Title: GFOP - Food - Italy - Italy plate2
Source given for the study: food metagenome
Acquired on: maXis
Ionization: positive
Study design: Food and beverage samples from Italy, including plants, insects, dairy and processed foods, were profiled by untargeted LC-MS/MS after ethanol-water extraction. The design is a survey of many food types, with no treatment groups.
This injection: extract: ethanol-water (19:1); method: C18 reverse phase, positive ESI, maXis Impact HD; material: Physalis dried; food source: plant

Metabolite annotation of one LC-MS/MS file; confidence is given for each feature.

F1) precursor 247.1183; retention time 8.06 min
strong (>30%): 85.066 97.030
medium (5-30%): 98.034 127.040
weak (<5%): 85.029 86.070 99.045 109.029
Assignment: Main product ions: 97.030 C5H5O2+, 85.066 C5H9O+. Composition C11H19O6+; not identified further. Estimated probability 0.99.

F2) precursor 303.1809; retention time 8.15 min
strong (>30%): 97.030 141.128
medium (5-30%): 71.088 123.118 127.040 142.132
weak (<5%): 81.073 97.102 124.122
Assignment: Fragments: 141.128 C9H17O+, 97.030 C5H5O2+. Composition C15H27O6+; not identified further. Estimated probability 0.92.

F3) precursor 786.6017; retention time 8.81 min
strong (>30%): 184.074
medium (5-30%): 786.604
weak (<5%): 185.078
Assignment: Level 3: PC 36:2 | C44H84NO8P | [M+H]+. Only the total of carbons and double bonds is known.

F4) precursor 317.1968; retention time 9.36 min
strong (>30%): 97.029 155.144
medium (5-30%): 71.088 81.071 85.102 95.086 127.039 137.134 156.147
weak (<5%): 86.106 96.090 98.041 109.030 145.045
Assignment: Peaks explained: 155.144 C10H19O+, 97.029 C5H5O2+. Composition C16H29O6+; not identified further. Estimated probability 0.92.

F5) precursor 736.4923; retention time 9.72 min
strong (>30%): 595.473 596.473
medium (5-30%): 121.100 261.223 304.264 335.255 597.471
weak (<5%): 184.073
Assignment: Fragment formulas: 596.473 C38H62NO4+, 304.264 C20H34NO+, 261.223 C18H29O+. Fragments are those of a phosphatidylethanolamine. Mass fits PE 36:6, C41H70NO8P, as [M+H]+.

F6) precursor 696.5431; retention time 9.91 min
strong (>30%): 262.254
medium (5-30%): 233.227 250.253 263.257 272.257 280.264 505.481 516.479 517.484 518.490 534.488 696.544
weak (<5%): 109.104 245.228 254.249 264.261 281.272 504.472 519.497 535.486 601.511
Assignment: Peaks explained: 516.479 C34H62NO2+, 280.264 C18H34NO+, 262.254 C18H32N+, 250.253 C17H32N+. Ion C40H74NO8+, likely [M+H]+ of C40H73NO8; structure open. Likely class: Sphingolipids. Estimated probability 0.99.
